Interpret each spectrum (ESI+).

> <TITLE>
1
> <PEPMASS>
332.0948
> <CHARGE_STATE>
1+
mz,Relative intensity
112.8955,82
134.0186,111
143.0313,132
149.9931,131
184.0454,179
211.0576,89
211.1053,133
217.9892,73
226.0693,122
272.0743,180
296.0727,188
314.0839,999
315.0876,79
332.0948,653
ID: C11H19NNaO9+; most likely C11H19NO9 as [M+Na]+. No structure assigned. It comes off at 0.2 min.
Structure candidates for C11H19NO9 [M+Na]+, most likely first: N-acetylneuraminate, CC(=O)NC1C(O)CC(O)(C(=O)O)OC1C(O)C(O)CO, p=0.28; CC(=O)N(O)C1C(O)CC(O)(C(=O)O)OC1CC(O)CO, p=0.07; CC(=O)NC(O)(CC(=O)C(=O)O)CC(O)C(O)C(O)CO, p=0.07; CC(=O)NC1CC(O)(C(=O)O)OC(C(O)C(O)CO)C1O, p=0.06; CC(=O)NC1C(O)CC(O)(C(=O)O)OC(C(O)CO)C1O, p=0.04; not listed, p=0.48
Peak assignments: 143.0313 C4H8NaO4+ (loss of C7H11NO5); 184.0454 C4H10NO7+ (loss of C7H9NaO2); 211.0576 C8H12NaO5+ (loss of C3H7NO4); 226.0693 C8H13NNaO5+ (loss of C3H6O4); 272.0743 C9H15NNaO7+ (loss of C2H4O2); 314.0839 C11H17NNaO8+ (loss of H2O); 332.0948 precursor

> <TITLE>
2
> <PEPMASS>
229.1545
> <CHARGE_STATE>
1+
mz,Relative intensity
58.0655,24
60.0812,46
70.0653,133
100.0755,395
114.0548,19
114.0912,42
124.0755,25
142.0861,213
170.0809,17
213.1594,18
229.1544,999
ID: Composition C11H21N2O3+; not identified further. It comes off at 0.3 min.
Structure candidates, most likely first: Tmap, CC(C(=O)N1CCCC1C(=O)[O-])[N+](C)(C)C as [M]+, p=0.23; C[N+](C)(C)CCC(=O)N1CCCC1C(=O)O as [M]+ (in silico), p=0.03; not listed, p=0.74
Peak assignments: 58.0655 C3H8N+ (loss of C8H13NO3); 60.0812 C3H10N+ (loss of C8H11NO3); 70.0653 C4H8N+ (loss of C7H13NO3); 100.0755 C5H10NO+ (loss of C6H11NO2); 114.0548 C5H8NO2+ (loss of C6H13NO); 114.0912 C6H12NO+ (loss of C5H9NO2); 124.0755 C7H10NO+ (loss of C4H11NO2); 142.0861 C7H12NO2+ (loss of C4H9NO); 170.0809 C8H12NO3+ (loss of C3H9N); 229.1544 precursor

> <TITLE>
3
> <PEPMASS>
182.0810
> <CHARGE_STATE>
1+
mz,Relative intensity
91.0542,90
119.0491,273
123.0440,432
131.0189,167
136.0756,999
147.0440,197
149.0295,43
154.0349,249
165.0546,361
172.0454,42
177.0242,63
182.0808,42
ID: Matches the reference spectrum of Tyrosine. Formula C9H11NO3, ion [M+H]+, structure NC(Cc1ccc(O)cc1)C(=O)O. Regioisomers cannot be ruled out by MS2. It comes off at 0.3 min.
Peak assignments: 91.0542 C7H7+ (loss of C2H5NO3); 119.0491 C8H7O+ (loss of CH5NO2); 123.0440 C7H7O2+ (loss of C2H5NO); 136.0756 C8H10NO+ (loss of CH2O2); 147.0440 C9H7O2+ (loss of H2O + NH3); 165.0546 C9H9O3+ (loss of NH3); 182.0808 precursor

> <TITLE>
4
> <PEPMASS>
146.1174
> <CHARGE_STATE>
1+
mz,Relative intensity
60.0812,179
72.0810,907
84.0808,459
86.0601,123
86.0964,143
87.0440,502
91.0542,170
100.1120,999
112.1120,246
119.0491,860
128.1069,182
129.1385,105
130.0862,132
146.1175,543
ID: Composition C7H16NO2+; not identified further. It comes off at 0.3 min.
Peak assignments: 60.0812 C3H10N+ (loss of C4H6O2); 72.0810 C4H10N+ (loss of C3H6O2); 84.0808 C5H10N+ (loss of C2H6O2); 86.0601 C4H8NO+ (loss of C3H8O); 86.0964 C5H12N+ (loss of C2H4O2); 87.0440 C4H7O2+ (loss of C3H9N); 100.1120 C6H14N+ (loss of CH2O2); 128.1069 C7H14NO+ (loss of H2O); 130.0862 C6H12NO2+ (loss of CH4); 146.1175 precursor

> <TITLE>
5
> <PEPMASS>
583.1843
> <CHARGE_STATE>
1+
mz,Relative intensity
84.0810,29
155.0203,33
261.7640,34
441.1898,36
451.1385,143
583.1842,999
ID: Not annotated. It comes off at 0.4 min.

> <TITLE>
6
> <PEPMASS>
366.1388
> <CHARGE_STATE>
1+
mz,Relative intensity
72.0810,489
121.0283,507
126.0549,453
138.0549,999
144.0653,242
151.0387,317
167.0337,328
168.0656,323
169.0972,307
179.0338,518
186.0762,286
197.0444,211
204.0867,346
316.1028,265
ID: C14H24NO10+; most likely C14H23NO10 as [M+H]+. No structure assigned. It comes off at 0.4 min.
Structure candidates for C14H23NO10 [M+H]+, most likely first: N-acetyl-9-O-acetyl-2-O-methyl-alpha-neuraminic acid, COC1(C(=O)O)CC(O)C(NC(C)=O)C(C(O)C(O)COC(C)=O)O1, p=0.20; COC(CO)C(O)C1OC(O)(C(=O)O)CC(OC(C)=O)C1NC(C)=O, p=0.05; COC(COC(C)=O)C(O)C1OC(O)(C(=O)O)CC(O)C1NC(C)=O, p=0.03; not listed, p=0.72
Peak assignments: 72.0810 C4H10N+; 121.0283 C7H5O2+; 126.0549 C6H8NO2+; 138.0549 C7H8NO2+; 144.0653 C6H10NO3+; 151.0387 C8H7O3+; 167.0337 C8H7O4+ (loss of C6H17NO6); 168.0656 C8H10NO3+ (loss of C6H14O7); 179.0338 C9H7O4+ (loss of C5H17NO6); 186.0762 C8H12NO4+ (loss of C6H12O6); 197.0444 C9H9O5+ (loss of C5H15NO5); 204.0867 C8H14NO5+ (loss of C6H10O5); 316.1028 C13H18NO8+ (loss of CH6O2)

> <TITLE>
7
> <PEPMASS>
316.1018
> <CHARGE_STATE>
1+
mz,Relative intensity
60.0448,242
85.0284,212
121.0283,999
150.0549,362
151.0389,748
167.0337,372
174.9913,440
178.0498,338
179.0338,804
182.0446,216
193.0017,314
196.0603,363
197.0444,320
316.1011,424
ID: Level 3: related to the [M+H-2H2O]+ ion of N-acetylneuraminate, CC(=O)NC1C(O)CC(O)(C(=O)O)OC1C(O)C(O)CO, with +C2H2O (+42.0106 Da). That gives C13H18NO8+. The scaffold is a hypothesis. Co-elutes with scan 6, which gives this ion as a fragment: possibly formed in the source. It comes off at 0.4 min.
Peak assignments: 60.0448 C2H6NO+; 85.0284 C4H5O2+; 121.0283 C7H5O2+ (loss of C6H13NO6); 150.0549 C8H8NO2+ (loss of C5H10O6); 151.0389 C8H7O3+ (loss of C5H11NO5); 167.0337 C8H7O4+ (loss of C5H11NO4); 178.0498 C9H8NO3+ (loss of C4H10O5); 179.0338 C9H7O4+ (loss of C4H11NO4); 182.0446 C8H8NO4+ (loss of C5H10O4); 196.0603 C9H10NO4+ (loss of C4H8O4); 197.0444 C9H9O5+ (loss of C4H9NO3); 316.1011 precursor

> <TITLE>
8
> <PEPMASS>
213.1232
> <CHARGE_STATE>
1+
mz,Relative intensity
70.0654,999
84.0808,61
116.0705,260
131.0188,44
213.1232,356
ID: Composition C10H17N2O3+; not identified further. Class: Carboxylic acids and derivatives. It comes off at 0.4 min.
Peak assignments: 70.0654 C4H8N+ (loss of C6H9NO3); 84.0808 C5H10N+ (loss of C5H7NO3); 116.0705 C5H10NO2+ (loss of C5H7NO); 213.1232 precursor

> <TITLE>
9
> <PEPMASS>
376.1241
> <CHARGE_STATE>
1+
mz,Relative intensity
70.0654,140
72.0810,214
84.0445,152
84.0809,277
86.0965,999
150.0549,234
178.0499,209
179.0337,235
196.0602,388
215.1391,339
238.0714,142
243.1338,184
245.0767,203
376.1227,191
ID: Composition C15H22NO10+; not identified further. It comes off at 0.4 min.
Structure candidates, most likely first: CC(=O)NC1C(O)CC(O)(C(=O)O)OC1C(OC(C)=O)C(O)COC(C)=O as [M+H-H2O]+, p=0.07; CC(=O)NC1C(OC(C)=O)CC2(O)OC1C(C(O)COC(C)=O)OC2=O as [M+H]+, p=0.03; not listed, p=0.90
Peak assignments: 70.0654 C4H8N+; 72.0810 C4H10N+; 84.0445 C4H6NO+; 84.0809 C5H10N+; 86.0965 C5H12N+; 150.0549 C8H8NO2+; 178.0499 C9H8NO3+ (loss of C6H14O7); 179.0337 C9H7O4+ (loss of C6H15NO6); 196.0602 C9H10NO4+ (loss of C6H12O6); 238.0714 C11H12NO5+ (loss of C4H10O5); 376.1227 precursor

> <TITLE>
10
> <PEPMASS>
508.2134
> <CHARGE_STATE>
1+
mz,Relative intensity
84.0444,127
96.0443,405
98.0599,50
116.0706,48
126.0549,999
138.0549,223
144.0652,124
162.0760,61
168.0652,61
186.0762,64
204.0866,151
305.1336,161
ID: C20H34N3O12+; most likely C20H33N3O12 as [M+H]+. No structure assigned. It comes off at 0.4 min.
Structure candidates, most likely first: (NAG)(MUR)-A, CC(=O)NC1C(OC2C(CO)OC(O)C(N)C2OC(C)C(=O)NC(C)C(=O)O)OC(CO)C(O)C1O as [M+H-H2O]+, p=0.09; CC(=O)NC1C(O)OC(CO)C(O)C1OC(C)C(=O)NC(C)C(=O)NC(CCCC(=O)O)C(=O)O as [M+H]+ (in silico), p=0.05; CC(=O)NC1C(OC2C3COC(O3)C(N)C2OC(C)C(=O)NC(C)C(=O)O)OC(CO)C(O)C1O as [M+H]+ (in silico), p=0.04; (G)(NAM)-A, CC(=O)NC1C(O)OC(CO)C(OC2OC(CO)C(O)C(O)C2N)C1OC(C)C(=O)NC(C)C(=O)O as [M+H-H2O]+, p=0.03; not listed, p=0.79
Peak assignments: 84.0444 C4H6NO+; 96.0443 C5H6NO+; 98.0599 C5H8NO+; 116.0706 C5H10NO2+; 126.0549 C6H8NO2+; 138.0549 C7H8NO2+; 144.0652 C6H10NO3+; 162.0760 C6H12NO4+; 168.0652 C8H10NO3+; 186.0762 C8H12NO4+; 204.0866 C8H14NO5+; 305.1336 C12H21N2O7+

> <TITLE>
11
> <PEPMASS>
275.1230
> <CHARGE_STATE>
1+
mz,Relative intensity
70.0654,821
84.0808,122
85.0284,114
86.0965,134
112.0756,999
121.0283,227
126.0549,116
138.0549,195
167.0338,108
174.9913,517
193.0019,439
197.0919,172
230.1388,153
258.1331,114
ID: C11H19N2O6+; most likely C11H18N2O6 as [M+H]+. No structure assigned. It comes off at 0.4 min.
Structure candidates for C11H18N2O6 [M+H]+, most likely first: CC(=O)NCCCC(NC(=O)CCC(=O)O)C(=O)O (in silico), p=0.07; CC(=O)NC(CCCNC(=O)CCC(=O)O)C(=O)O (in silico), p=0.05; not listed, p=0.88
Peak assignments: 70.0654 C4H8N+; 84.0808 C5H10N+ (loss of C6H9NO6); 85.0284 C4H5O2+ (loss of C7H14N2O4); 86.0965 C5H12N+ (loss of C6H7NO6); 112.0756 C6H10NO+ (loss of C5H9NO5); 121.0283 C7H5O2+ (loss of C4H14N2O4); 126.0549 C6H8NO2+ (loss of C5H11NO4); 138.0549 C7H8NO2+ (loss of C4H11NO4); 167.0338 C8H7O4+ (loss of C3H12N2O2); 197.0919 C9H13N2O3+ (loss of C2H6O3)

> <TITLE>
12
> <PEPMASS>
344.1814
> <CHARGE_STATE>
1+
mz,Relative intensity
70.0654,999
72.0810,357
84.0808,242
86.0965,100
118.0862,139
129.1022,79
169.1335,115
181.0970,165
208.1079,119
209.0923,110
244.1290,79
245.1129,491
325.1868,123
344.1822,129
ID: C15H26N3O6+; most likely C15H25N3O6 as [M+H]+. No structure assigned. It comes off at 0.5 min.
Peak assignments: 70.0654 C4H8N+; 72.0810 C4H10N+; 84.0808 C5H10N+; 86.0965 C5H12N+; 118.0862 C5H12NO2+; 129.1022 C6H13N2O+; 169.1335 C9H17N2O+ (loss of C6H9NO5); 181.0970 C9H13N2O2+ (loss of C6H13NO4); 208.1079 C10H14N3O2+ (loss of C5H12O4); 209.0923 C10H13N2O3+ (loss of C5H13NO3); 244.1290 C10H18N3O4+ (loss of C5H8O2); 245.1129 C10H17N2O5+ (loss of C5H9NO); 344.1822 precursor

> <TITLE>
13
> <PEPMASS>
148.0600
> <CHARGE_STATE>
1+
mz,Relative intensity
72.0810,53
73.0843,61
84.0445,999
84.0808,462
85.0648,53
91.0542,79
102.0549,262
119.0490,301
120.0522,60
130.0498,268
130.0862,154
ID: Best structure, with high confidence: glutamic acid, NC(CCC(=O)O)C(=O)O (C5H9NO4, [M+H]+). It comes off at 0.5 min.
Structure candidates for C5H9NO4 [M+H]+, most likely first: glutamic acid, NC(CCC(=O)O)C(=O)O, p=0.93; not listed, p=0.07
Peak assignments: 84.0445 C4H6NO+ (loss of CH2O2 + H2O); 102.0549 C4H8NO2+ (loss of CH2O2); 130.0498 C5H8NO3+ (loss of H2O)

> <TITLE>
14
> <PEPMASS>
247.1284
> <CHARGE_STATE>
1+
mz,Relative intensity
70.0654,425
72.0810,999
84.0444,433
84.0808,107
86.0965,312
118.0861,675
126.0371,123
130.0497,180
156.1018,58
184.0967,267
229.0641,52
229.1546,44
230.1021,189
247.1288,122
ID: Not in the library, but it fragments like gamma-Glutamylleucine (CC(C)CC(NC(=O)CCC(N)C(=O)O)C(=O)O) offset by -14.0157 = -CH2. Formula C10H18N2O5, [M+H]+. The scaffold is a hypothesis. It comes off at 0.5 min.
Peak assignments: 72.0810 C4H10N+ (loss of C6H9NO5); 84.0444 C4H6NO+ (loss of C6H13NO4); 86.0965 C5H12N+ (loss of C5H7NO5); 118.0861 C5H12NO2+ (loss of C5H7NO3); 130.0497 C5H8NO3+ (loss of C5H11NO2); 156.1018 C8H14NO2+ (loss of C2H5NO3); 184.0967 C9H14NO3+ (loss of CH5NO2); 230.1021 C10H16NO5+ (loss of NH3); 247.1288 precursor

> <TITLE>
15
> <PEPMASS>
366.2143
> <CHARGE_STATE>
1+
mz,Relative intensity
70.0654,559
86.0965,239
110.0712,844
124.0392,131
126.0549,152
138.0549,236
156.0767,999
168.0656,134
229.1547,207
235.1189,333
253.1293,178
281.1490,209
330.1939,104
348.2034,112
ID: C17H28N5O4+; most likely C17H27N5O4 as [M+H]+. No structure assigned. It comes off at 0.5 min.
Structure candidates for C17H27N5O4 [M+H]+, most likely first: CC(C)CC(N)C(=O)N1CCCC1C(=O)NC(Cc1cnc[nH]1)C(=O)O, p=0.49; CCC(C)C(N)C(=O)N1CCCC1C(=O)NC(Cc1cnc[nH]1)C(=O)O, p=0.06; not listed, p=0.45
Peak assignments: 70.0654 C4H8N+; 86.0965 C5H12N+; 110.0712 C5H8N3+; 124.0392 C6H6NO2+; 126.0549 C6H8NO2+; 138.0549 C7H8NO2+; 156.0767 C6H10N3O2+; 168.0656 C8H10NO3+ (loss of C9H18N4O); 229.1547 C11H21N2O3+ (loss of C6H7N3O); 235.1189 C11H15N4O2+ (loss of C6H13NO2); 253.1293 C11H17N4O3+ (loss of C6H11NO); 281.1490 C14H21N2O4+ (loss of C3H7N3); 348.2034 C17H26N5O3+ (loss of H2O)

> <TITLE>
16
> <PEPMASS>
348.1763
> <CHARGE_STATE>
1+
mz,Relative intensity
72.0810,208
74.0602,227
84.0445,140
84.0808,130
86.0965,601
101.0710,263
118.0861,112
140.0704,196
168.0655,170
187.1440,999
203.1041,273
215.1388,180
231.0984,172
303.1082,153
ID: C14H26N3O7+; most likely C14H25N3O7 as [M+H]+. No structure assigned. Class: Polypeptides. It comes off at 0.5 min.
Structure candidates for C14H25N3O7 [M+H]+, most likely first: Leu-Ser-Glu, CC(C)CC(N)C(=O)NC(CO)C(=O)NC(CCC(=O)O)C(=O)O, p=0.14; not listed, p=0.86
Peak assignments: 72.0810 C4H10N+; 74.0602 C3H8NO+; 84.0445 C4H6NO+; 84.0808 C5H10N+; 86.0965 C5H12N+; 101.0710 C4H9N2O+; 118.0861 C5H12NO2+; 140.0704 C7H10NO2+; 168.0655 C8H10NO3+ (loss of C6H16N2O4); 187.1440 C9H19N2O2+ (loss of C5H7NO5); 215.1388 C10H19N2O3+ (loss of C4H7NO4); 231.0984 C9H15N2O5+ (loss of C5H11NO2)

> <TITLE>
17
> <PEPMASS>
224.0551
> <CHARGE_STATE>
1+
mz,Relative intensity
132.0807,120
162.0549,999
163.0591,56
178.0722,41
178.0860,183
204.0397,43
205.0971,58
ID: C10H10NO5+; most likely C10H9NO5 as [M+H]+. No structure assigned. It comes off at 0.5 min.
Structure candidates for C10H9NO5 [M+H]+, most likely first: 2,3-dihydro-3,5-dihydroxy-2-oxo-3-indoleacetic acid, O=C(O)CC1(O)C(=O)Nc2ccc(O)cc21, p=0.40; CC1(OC(=O)O)CC2=CC(=O)C(=O)C=C2N1, p=0.05; 4,6-dihydroxy-2-oxo-1,3-dihydroquinoline-4-carboxylic acid, O=C1CC(O)(C(=O)O)c2cc(O)ccc2N1, p=0.04; not listed, p=0.51
Peak assignments: 162.0549 C9H8NO2+ (loss of CH2O3)

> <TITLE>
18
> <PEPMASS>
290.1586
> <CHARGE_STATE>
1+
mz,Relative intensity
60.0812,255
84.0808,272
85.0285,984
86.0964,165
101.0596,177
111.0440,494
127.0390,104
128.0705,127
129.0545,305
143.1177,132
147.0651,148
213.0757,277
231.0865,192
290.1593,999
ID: Level 3: CAR 6:1;O2 | C13H23NO6 | [M+H]+. It comes off at 0.5 min.
Peak assignments: 60.0812 C3H10N+; 84.0808 C5H10N+; 85.0285 C4H5O2+; 86.0964 C5H12N+; 101.0596 C5H9O2+ (loss of C8H15NO4); 111.0440 C6H7O2+ (loss of C7H17NO4); 127.0390 C6H7O3+ (loss of C7H17NO3); 128.0705 C6H10NO2+ (loss of C7H14O4); 129.0545 C6H9O3+ (loss of C7H15NO3); 147.0651 C6H11O4+ (loss of C7H13NO2); 213.0757 C10H13O5+ (loss of C3H11NO); 231.0865 C10H15O6+ (loss of C3H9N); 290.1593 precursor

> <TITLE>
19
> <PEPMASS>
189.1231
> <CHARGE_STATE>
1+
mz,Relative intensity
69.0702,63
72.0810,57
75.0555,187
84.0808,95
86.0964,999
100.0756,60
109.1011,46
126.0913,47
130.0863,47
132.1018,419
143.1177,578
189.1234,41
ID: [M+H]+, C8H16N2O3, CCC(C)C(NC(=O)CN)C(=O)O, Gly-Ile [level 2] Isomers are not excluded. It comes off at 0.6 min.
Peak assignments: 69.0702 C5H9+ (loss of C3H8N2O3); 72.0810 C4H10N+ (loss of C4H7NO3); 75.0555 C2H7N2O+ (loss of C6H10O2); 84.0808 C5H10N+ (loss of C3H7NO3); 86.0964 C5H12N+ (loss of C3H5NO3); 126.0913 C7H12NO+ (loss of CH5NO2); 130.0863 C6H12NO2+ (loss of C2H5NO); 132.1018 C6H14NO2+ (loss of C2H3NO); 143.1177 C7H15N2O+ (loss of CH2O2); 189.1234 precursor

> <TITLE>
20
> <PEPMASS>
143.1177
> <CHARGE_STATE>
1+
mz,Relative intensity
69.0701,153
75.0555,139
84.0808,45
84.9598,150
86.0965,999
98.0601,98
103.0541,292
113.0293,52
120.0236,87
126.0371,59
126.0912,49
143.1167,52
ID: Composition C7H15N2O+; not identified further. May be an in-source fragment. It comes off at 0.6 min.
Peak assignments: 69.0701 C5H9+ (loss of C2H6N2O); 75.0555 C2H7N2O+ (loss of C5H8); 84.0808 C5H10N+ (loss of C2H5NO); 86.0965 C5H12N+ (loss of C2H3NO); 98.0601 C5H8NO+ (loss of C2H7N); 126.0912 C7H12NO+ (loss of NH3); 143.1167 precursor

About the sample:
Source: Homo sapiens
MS platform: Q Exactive
Study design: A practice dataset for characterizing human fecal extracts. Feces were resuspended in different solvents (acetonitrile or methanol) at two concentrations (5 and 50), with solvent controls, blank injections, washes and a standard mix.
Preparation in this study: Fecal samples resuspended in 5 or 50 percent ACN or MeOH; Q Exactive LC-MS/MS.
Material: feces
Extract: 5% methanol
Study: Fecal characterization test dataset
